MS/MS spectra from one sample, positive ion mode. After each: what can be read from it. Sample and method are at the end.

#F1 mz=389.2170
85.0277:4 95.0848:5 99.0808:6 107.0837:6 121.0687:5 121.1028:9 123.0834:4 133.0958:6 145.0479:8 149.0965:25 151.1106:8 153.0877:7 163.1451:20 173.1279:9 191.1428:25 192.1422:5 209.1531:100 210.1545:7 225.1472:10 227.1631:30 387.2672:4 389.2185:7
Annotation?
Ion C19H33O8+, likely [M+H]+ of C19H32O8; structure open. It comes off at 2.1 min.
Fragment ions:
85.0277 C4H5O2+
95.0848 C7H11+
99.0808 C6H11O+
107.0837 C8H11+
145.0479 C6H9O4+
151.1106 C10H15O+
191.1428 C13H19O+
209.1531 C13H21O2+
225.1472 C13H21O3+
227.1631 C13H23O3+
389.2185 C19H33O8+ (precursor)

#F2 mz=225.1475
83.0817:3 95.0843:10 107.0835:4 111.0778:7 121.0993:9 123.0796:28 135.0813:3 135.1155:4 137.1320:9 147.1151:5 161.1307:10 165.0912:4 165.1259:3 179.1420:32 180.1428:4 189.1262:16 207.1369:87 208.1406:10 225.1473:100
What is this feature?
Ion formula C13H21O3+; adduct and structure open. It comes off at 2.2 min.
Fragment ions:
95.0843 C7H11+
107.0835 C8H11+
121.0993 C9H13+
123.0796 C8H11O+
135.1155 C10H15+ (loss of C3H6O3)
137.1320 C10H17+ (loss of C3H4O3)
147.1151 C11H15+ (loss of C2H6O3)
161.1307 C12H17+ (loss of CH2O2 + H2O)
179.1420 C12H19O+ (loss of CH2O2)
189.1262 C13H17O+ (loss of 2 H2O)
207.1369 C13H19O2+ (loss of H2O)
225.1473 C13H21O3+ (precursor)

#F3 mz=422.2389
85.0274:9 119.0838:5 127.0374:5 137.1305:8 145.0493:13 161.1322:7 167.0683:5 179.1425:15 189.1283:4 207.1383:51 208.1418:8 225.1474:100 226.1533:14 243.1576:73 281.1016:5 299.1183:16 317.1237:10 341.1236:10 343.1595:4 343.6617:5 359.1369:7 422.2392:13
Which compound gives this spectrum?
Ion C19H36NO9+, likely [M+NH4]+ of C19H32O9; structure open. It comes off at 2.2 min.
Fragment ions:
85.0274 C4H5O2+
119.0838 C9H11+
127.0374 C6H7O3+
137.1305 C10H17+
145.0493 C6H9O4+
161.1322 C12H17+
167.0683 C9H11O3+
179.1425 C12H19O+
225.1474 C13H21O3+
243.1576 C13H23O4+
422.2392 C19H36NO9+ (precursor)

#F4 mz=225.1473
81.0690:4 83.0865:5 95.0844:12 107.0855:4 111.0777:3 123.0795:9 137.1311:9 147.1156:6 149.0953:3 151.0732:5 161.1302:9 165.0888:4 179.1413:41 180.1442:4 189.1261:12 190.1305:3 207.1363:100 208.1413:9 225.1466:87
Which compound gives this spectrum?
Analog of Loliolide (CC1(C)CC(O)CC2(C)OC(=O)C=C12); mass difference +28.0313, +C2H4. Formula C13H20O3, [M+H]+. The formula is firmer than the structure. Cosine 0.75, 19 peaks. Co-elutes with F3, which gives this ion as a fragment: possibly formed in the source. It comes off at 2.2 min.
Fragment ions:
81.0690 C6H9+
95.0844 C7H11+
107.0855 C8H11+
123.0795 C8H11O+
137.1311 C10H17+ (loss of C3H4O3)
147.1156 C11H15+ (loss of C2H6O3)
149.0953 C10H13O+ (loss of C3H8O2)
151.0732 C9H11O2+ (loss of C4H10O)
161.1302 C12H17+ (loss of CH2O2 + H2O)
165.0888 C10H13O2+ (loss of C3H8O)
179.1413 C12H19O+ (loss of CH2O2)
189.1261 C13H17O+ (loss of 2 H2O)
207.1363 C13H19O2+ (loss of H2O)
225.1466 C13H21O3+ (precursor)

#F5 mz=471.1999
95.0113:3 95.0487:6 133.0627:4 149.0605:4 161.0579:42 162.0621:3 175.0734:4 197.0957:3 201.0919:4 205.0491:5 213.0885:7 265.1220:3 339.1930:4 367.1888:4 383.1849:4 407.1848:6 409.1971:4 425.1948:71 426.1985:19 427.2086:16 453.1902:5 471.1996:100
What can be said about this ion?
Tentative: Limonin (C26H30O8, [M+H]+), CC1(C)OC2CC(=O)OCC23C1CC(=O)C1(C)C3CCC2(C)C(c3ccoc3)OC(=O)C3OC321, or a close isomer. Class: Lipids and lipid-like molecules > Prenol lipids. It comes off at 2.5 min.
Fragment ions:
95.0113 C5H3O2+
95.0487 C6H7O+
133.0627 C9H9O+
161.0579 C10H9O2+
175.0734 C11H11O2+
197.0957 C14H13O+
205.0491 C11H9O4+
213.0885 C14H13O2+
339.1930 C22H27O3+
367.1888 C23H27O4+
383.1849 C23H27O5+ (loss of C3H4O3)
407.1848 C25H27O5+ (loss of CH2O2 + H2O)
409.1971 C25H29O5+ (loss of CH2O3)
425.1948 C25H29O6+ (loss of CH2O2)
427.2086 C25H31O6+ (loss of CO2)
453.1902 C26H29O7+ (loss of H2O)
471.1996 C26H31O8+ (precursor)

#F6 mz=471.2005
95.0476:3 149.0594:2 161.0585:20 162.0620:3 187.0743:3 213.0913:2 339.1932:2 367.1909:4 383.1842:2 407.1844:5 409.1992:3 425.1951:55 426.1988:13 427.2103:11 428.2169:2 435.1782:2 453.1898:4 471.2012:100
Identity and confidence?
C26H30O8, [M+H]+: Limonin or an isomer (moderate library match). CC1(C)OC2CC(=O)OCC23C1CC(=O)C1(C)C3CCC2(C)C(c3ccoc3)OC(=O)C3OC321. It comes off at 2.6 min.
Fragment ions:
95.0476 C6H7O+
149.0594 C9H9O2+
161.0585 C10H9O2+
187.0743 C12H11O2+
339.1932 C22H27O3+
383.1842 C23H27O5+ (loss of C3H4O3)
407.1844 C25H27O5+ (loss of CH2O2 + H2O)
409.1992 C25H29O5+ (loss of CH2O3)
425.1951 C25H29O6+ (loss of CH2O2)
427.2103 C25H31O6+ (loss of CO2)
435.1782 C26H27O6+ (loss of 2 H2O)
453.1898 C26H29O7+ (loss of H2O)
471.2012 C26H31O8+ (precursor)

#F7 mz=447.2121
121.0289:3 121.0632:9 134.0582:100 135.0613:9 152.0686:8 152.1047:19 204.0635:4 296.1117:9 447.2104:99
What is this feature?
Ion C23H31N2O7+, likely [M+H]+ of C23H30N2O7; structure open. Class: Benzene and substituted derivatives. It comes off at 2.6 min.
Fragment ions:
121.0632 C8H9O+
134.0582 C8H8NO+
152.0686 C8H10NO2+
152.1047 C9H14NO+
296.1117 C14H18NO6+
447.2104 C23H31N2O7+ (precursor)
Structure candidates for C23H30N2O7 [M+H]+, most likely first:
CNCCc1ccc(OC2OC(COC(=O)c3ccccc3NC)C(O)C(O)C2O)cc1 (in silico) (0.18)
other (0.82)

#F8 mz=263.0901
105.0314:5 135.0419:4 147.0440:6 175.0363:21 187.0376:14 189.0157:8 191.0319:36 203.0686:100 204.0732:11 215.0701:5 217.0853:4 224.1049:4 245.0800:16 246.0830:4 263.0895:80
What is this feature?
Ion formula C14H15O5+; adduct and structure open. Class: Coumarins and derivatives. It comes off at 2.7 min.
Fragment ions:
147.0440 C9H7O2+
187.0376 C11H7O3+ (loss of C3H8O2)
191.0319 C10H7O4+ (loss of C4H8O)
203.0686 C12H11O3+ (loss of C2H4O2)
215.0701 C13H11O3+ (loss of CH4O2)
217.0853 C13H13O3+ (loss of CH2O2)
245.0800 C14H13O4+ (loss of H2O)
263.0895 C14H15O5+ (precursor)

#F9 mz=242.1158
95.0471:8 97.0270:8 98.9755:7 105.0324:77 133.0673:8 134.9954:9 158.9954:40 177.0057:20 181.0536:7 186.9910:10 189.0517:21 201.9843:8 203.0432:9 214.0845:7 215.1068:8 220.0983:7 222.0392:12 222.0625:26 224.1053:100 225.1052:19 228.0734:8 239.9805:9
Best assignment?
Ion C15H16NO2+, likely [M+H]+ of C15H15NO2; structure open. Class: Benzene and substituted derivatives. It comes off at 2.7 min.
Fragment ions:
97.0270 C5H5O2+
105.0324 C7H5O+
214.0845 C13H12NO2+ (loss of C2H4)
215.1068 C14H15O2+ (loss of HCN)
224.1053 C15H14NO+ (loss of H2O)
Structure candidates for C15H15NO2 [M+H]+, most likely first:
Mefenamic acid, Cc1cccc(Nc2ccccc2C(=O)O)c1C (0.25)
Benzamide, N-[(2S)-2-hydroxy-2-phenylethyl]-, O=C(NCC(O)c1ccccc1)c1ccccc1 (0.03)
other (0.72)

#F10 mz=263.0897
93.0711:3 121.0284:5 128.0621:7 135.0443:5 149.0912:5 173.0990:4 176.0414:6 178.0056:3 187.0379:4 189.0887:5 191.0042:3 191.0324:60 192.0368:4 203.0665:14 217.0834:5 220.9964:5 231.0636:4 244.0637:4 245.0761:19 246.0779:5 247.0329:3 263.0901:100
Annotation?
Ion formula C14H15O5+; adduct and structure open. Class: Coumarins and derivatives. It comes off at 2.7 min.
Fragment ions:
121.0284 C7H5O2+
128.0621 C10H8+•
135.0443 C8H7O2+
187.0379 C11H7O3+ (loss of C3H8O2)
189.0887 C12H13O2+ (loss of C2H2O3)
191.0324 C10H7O4+ (loss of C4H8O)
217.0834 C13H13O3+ (loss of CH2O2)
231.0636 C13H11O4+ (loss of CH4O)
263.0901 C14H15O5+ (precursor)
Structure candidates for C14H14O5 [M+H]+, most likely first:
Khellactone, CC1(C)Oc2ccc3ccc(=O)oc3c2C(O)C1O (0.11)
CC1(C)Oc2c(ccc3ccc(=O)oc23)C(O)C1O (0.07)
Rutaretin, CC(C)(O)C1Cc2cc3ccc(=O)oc3c(O)c2O1 (0.06)
other (0.76)

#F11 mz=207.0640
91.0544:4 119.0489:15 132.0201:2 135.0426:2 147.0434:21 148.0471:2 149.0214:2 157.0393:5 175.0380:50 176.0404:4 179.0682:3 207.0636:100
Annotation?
Ion formula C11H11O4+; adduct and structure open. Class: Cinnamic acids and derivatives. It comes off at 2.8 min.
Fragment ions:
91.0544 C7H7+
119.0489 C8H7O+ (loss of C3H4O3)
147.0434 C9H7O2+ (loss of C2H4O2)
175.0380 C10H7O3+ (loss of CH4O)
179.0682 C10H11O3+ (loss of CO)
207.0636 C11H11O4+ (precursor)

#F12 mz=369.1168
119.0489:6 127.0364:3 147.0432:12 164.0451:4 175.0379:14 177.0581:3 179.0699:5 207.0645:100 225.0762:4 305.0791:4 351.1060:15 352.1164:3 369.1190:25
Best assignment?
Ion formula C17H21O9+; adduct and structure open. Class: Cinnamic acids and derivatives. It comes off at 2.8 min.
Fragment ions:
119.0489 C8H7O+
147.0432 C9H7O2+
175.0379 C10H7O3+
179.0699 C10H11O3+
207.0645 C11H11O4+
351.1060 C17H19O8+ (loss of H2O)
369.1190 C17H21O9+ (precursor)

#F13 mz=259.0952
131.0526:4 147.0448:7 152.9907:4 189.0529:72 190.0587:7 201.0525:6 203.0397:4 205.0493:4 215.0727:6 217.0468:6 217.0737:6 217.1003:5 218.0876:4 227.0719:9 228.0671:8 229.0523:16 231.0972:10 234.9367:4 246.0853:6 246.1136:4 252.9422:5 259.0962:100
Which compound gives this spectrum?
Ion C15H15O4+, likely [M+H]+ of C15H14O4; structure open. It comes off at 2.9 min.
Fragment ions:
189.0529 C11H9O3+ (loss of C4H6O)
201.0525 C12H9O3+ (loss of C3H6O)
205.0493 C11H9O4+ (loss of C4H6)
217.0468 C12H9O4+ (loss of C3H6)
259.0962 C15H15O4+ (precursor)
Structure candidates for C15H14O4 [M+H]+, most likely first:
2-(7-methoxy-2-oxochromen-8-yl)-3-methylbut-2-enal, COc1ccc2ccc(=O)oc2c1C(C=O)=C(C)C (0.15)
4-(7-methoxy-2-oxochromen-8-yl)-2-methylbut-2-enal, COc1ccc2ccc(=O)oc2c1CC=C(C)C=O (0.03)
other (0.82)

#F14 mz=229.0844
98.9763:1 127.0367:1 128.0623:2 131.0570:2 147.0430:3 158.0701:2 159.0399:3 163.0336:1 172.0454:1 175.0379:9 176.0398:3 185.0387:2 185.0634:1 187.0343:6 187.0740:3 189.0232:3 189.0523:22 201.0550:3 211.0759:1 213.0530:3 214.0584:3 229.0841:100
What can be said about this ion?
Ion formula C14H13O3+; adduct and structure open. Class: Coumarins and derivatives. It comes off at 2.9 min.
Fragment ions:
128.0623 C10H8+•
147.0430 C9H7O2+ (loss of C5H6O)
175.0379 C10H7O3+ (loss of C4H6)
187.0740 C12H11O2+ (loss of C2H2O)
189.0523 C11H9O3+ (loss of C3H4)
213.0530 C13H9O3+ (loss of CH4)
229.0841 C14H13O3+ (precursor)

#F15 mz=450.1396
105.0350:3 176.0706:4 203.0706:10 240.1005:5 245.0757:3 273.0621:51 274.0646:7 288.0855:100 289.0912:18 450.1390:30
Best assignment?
Ion C21H24NO10+, likely [M+H]+ of C21H23NO10; structure open. It comes off at 3.2 min.
Fragment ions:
176.0706 C10H10NO2+
203.0706 C15H9N+•
240.1005 C15H14NO2+
273.0621 C14H11NO5+•
288.0855 C15H14NO5+
450.1390 C21H24NO10+ (precursor)

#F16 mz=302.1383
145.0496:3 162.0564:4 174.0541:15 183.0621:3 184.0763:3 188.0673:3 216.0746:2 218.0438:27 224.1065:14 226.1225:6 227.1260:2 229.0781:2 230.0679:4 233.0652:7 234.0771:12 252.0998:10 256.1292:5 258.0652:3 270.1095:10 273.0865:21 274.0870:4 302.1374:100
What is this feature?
Ion C17H20NO4+, likely [M+H]+ of C17H19NO4; structure open. It comes off at 3.3 min.
Fragment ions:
145.0496 C6H9O4+
174.0541 C10H8NO2+
218.0438 C11H8NO4+ (loss of C6H12)
224.1065 C15H14NO+ (loss of C2H6O3)
226.1225 C15H16NO+ (loss of C2H4O3)
233.0652 C12H11NO4+•
252.0998 C16H14NO2+ (loss of CH6O2)
270.1095 C16H16NO3+ (loss of CH4O)
302.1374 C17H20NO4+ (precursor)

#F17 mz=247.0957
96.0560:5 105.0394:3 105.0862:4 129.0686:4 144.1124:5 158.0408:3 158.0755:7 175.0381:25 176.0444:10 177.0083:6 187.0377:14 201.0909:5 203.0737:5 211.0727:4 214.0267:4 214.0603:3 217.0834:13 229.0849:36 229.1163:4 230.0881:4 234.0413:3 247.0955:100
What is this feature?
Ion C14H15O4+, likely [M+H]+ of C14H14O4; structure open. Class: Coumarins and derivatives. It comes off at 3.3 min.
Fragment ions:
129.0686 C10H9+
175.0381 C10H7O3+ (loss of C4H8O)
187.0377 C11H7O3+ (loss of C3H8O)
201.0909 C13H13O2+ (loss of CH2O2)
211.0727 C14H11O2+ (loss of 2 H2O)
217.0834 C13H13O3+ (loss of CH2O)
229.0849 C14H13O3+ (loss of H2O)
247.0955 C14H15O4+ (precursor)
Structure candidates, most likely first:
Aegelinol, CC1(C)Oc2cc3oc(=O)ccc3cc2CC1O as [M+H]+ (0.07)
Marmesin, CC(C)(O)C1Cc2cc3ccc(=O)oc3cc2O1 as [M+H]+ (0.05)
Peusedanol, CC(C)(O)C(O)Cc1cc2ccc(=O)oc2cc1O as [M+H-H2O]+ (0.04)
C=C(C)C(O)Cc1cc2ccc(=O)oc2cc1O as [M+H]+ (0.04)
other (0.80)

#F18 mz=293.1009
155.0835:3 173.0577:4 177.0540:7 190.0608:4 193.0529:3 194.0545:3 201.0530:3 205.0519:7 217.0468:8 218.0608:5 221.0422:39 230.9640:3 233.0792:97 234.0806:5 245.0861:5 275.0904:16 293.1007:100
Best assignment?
Ion C15H17O6+, likely [M+H]+ of C15H16O6; structure open. Class: Coumarins and derivatives. It comes off at 3.3 min.
Fragment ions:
173.0577 C11H9O2+
177.0540 C10H9O3+
217.0468 C12H9O4+ (loss of C3H8O2)
221.0422 C11H9O5+ (loss of C4H8O)
233.0792 C13H13O4+ (loss of C2H4O2)
275.0904 C15H15O5+ (loss of H2O)
293.1007 C15H17O6+ (precursor)
Structure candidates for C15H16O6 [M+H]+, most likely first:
Grandmarin, COc1cc2c(c3oc(=O)ccc13)C(O)C(O)C(C)(C)O2 (0.32)
other (0.68)

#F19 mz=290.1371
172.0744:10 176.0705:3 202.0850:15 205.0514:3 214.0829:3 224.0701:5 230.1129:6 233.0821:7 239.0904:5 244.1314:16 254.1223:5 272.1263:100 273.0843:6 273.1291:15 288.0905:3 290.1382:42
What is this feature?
Ion C16H20NO4+, likely [M+H]+ of C16H19NO4; structure open. Class: Quinolines and derivatives. It comes off at 3.6 min.
Fragment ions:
172.0744 C11H10NO+
202.0850 C12H12NO2+ (loss of C4H8O2)
224.0701 C14H10NO2+ (loss of C2H10O2)
244.1314 C15H18NO2+ (loss of CH2O2)
272.1263 C16H18NO3+ (loss of H2O)
290.1382 C16H20NO4+ (precursor)
Structure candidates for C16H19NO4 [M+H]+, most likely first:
COc1c(CC(=O)C(C)(C)O)c(=O)n(C)c2ccccc12 (in silico) (0.16)
other (0.84)

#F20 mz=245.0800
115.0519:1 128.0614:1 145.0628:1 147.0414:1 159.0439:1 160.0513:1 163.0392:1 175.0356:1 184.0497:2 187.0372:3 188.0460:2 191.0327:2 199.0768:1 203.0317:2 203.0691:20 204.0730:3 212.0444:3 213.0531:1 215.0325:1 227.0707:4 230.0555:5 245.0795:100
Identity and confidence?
Ion formula C14H13O4+; adduct and structure open. It comes off at 3.8 min.
Fragment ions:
145.0628 C10H9O+
159.0439 C10H7O2+ (loss of C4H6O2)
184.0497 C12H8O2+•
187.0372 C11H7O3+ (loss of C3H6O)
191.0327 C10H7O4+ (loss of C4H6)
203.0317 C11H7O4+ (loss of C3H6)
203.0691 C12H11O3+ (loss of C2H2O)
212.0444 C13H8O3+•
213.0531 C13H9O3+ (loss of CH4O)
215.0325 C12H7O4+ (loss of C2H6)
230.0555 C13H10O4+•
245.0795 C14H13O4+ (precursor)

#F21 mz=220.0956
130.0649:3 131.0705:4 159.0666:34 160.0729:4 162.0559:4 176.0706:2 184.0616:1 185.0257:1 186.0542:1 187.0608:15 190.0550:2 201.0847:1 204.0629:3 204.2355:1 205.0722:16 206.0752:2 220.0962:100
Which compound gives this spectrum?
Ion formula C12H14NO3+; adduct and structure open. It comes off at 3.9 min.
Fragment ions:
130.0649 C9H8N+ (loss of C3H6O3)
131.0705 C6H11O3+ (loss of C6H3N)
159.0666 C10H9NO+•
176.0706 C10H10NO2+ (loss of C2H4O)
187.0608 C11H9NO2+•
204.0629 C11H10NO3+ (loss of CH4)
205.0722 C11H11NO3+•
220.0962 C12H14NO3+ (precursor)

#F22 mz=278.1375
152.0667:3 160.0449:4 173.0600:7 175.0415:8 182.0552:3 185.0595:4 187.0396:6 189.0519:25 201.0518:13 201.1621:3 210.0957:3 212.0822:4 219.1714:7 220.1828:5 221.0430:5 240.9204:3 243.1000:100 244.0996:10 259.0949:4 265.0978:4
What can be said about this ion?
Ion C15H20NO4+, likely [M+NH4]+ of C15H16O4; structure open. It comes off at 3.9 min.
Fragment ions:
185.0595 C12H9O2+ (loss of C3H11NO2)
189.0519 C11H9O3+ (loss of C4H11NO)
201.0518 C12H9O3+ (loss of C3H11NO)
243.1000 C15H15O3+ (loss of H2O + NH3)

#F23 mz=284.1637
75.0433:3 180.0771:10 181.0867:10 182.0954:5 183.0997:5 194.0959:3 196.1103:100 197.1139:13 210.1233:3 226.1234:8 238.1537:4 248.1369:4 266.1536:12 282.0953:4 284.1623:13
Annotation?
Ion formula C18H22NO2+; adduct and structure open. It comes off at 4.0 min.
Fragment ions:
181.0867 C13H11N+•
182.0954 C13H12N+
196.1103 C14H14N+ (loss of C4H8O2)
266.1536 C18H20NO+ (loss of H2O)
284.1623 C18H22NO2+ (precursor)

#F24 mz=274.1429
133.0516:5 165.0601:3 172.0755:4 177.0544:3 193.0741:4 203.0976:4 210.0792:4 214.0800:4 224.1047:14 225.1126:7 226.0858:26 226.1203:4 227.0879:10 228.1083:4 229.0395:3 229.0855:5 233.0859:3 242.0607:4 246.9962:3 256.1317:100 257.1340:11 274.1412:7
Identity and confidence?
Ion C16H20NO3+, likely [M+H]+ of C16H19NO3; structure open. Class: Quinolines and derivatives. It comes off at 4.1 min.
Fragment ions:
172.0755 C11H10NO+
224.1047 C15H14NO+ (loss of CH6O2)
226.0858 C14H12NO2+ (loss of C2H8O)
229.0855 C14H13O3+ (loss of C2H7N)
256.1317 C16H18NO2+ (loss of H2O)
274.1412 C16H20NO3+ (precursor)
Structure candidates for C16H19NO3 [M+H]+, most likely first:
COc1c(C=CC(C)(C)O)c(=O)n(C)c2ccccc12 (0.45)
other (0.55)

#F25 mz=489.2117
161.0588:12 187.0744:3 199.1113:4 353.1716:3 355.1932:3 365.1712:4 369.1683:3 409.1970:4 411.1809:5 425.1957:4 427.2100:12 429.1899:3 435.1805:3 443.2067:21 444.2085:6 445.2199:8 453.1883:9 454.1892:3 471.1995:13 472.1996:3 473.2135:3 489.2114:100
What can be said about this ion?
Ion C26H33O9+, likely [M+H]+ of C26H32O9; structure open. It comes off at 4.3 min.
Fragment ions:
161.0588 C10H9O2+
187.0744 C12H11O2+
199.1113 C14H15O+
353.1716 C22H25O4+
365.1712 C23H25O4+
369.1683 C22H25O5+
409.1970 C25H29O5+ (loss of CH4O4)
425.1957 C25H29O6+ (loss of CH2O2 + H2O)
427.2100 C25H31O6+ (loss of CH2O3)
429.1899 C24H29O7+ (loss of C2H4O2)
435.1805 C26H27O6+ (loss of 3 H2O)
443.2067 C25H31O7+ (loss of CH2O2)
445.2199 C25H33O7+ (loss of CO2)
453.1883 C26H29O7+ (loss of 2 H2O)
471.1995 C26H31O8+ (loss of H2O)
489.2114 C26H33O9+ (precursor)

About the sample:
Source: Citrus sinensis
Instrument: maXis 4G
Preparation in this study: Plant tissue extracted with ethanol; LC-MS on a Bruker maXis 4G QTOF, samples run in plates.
Material: Roots
Strain: Parson Brown
Health: Sick
Genotype: rootstock: Sour Orange
Hlb disease rating: 3
Data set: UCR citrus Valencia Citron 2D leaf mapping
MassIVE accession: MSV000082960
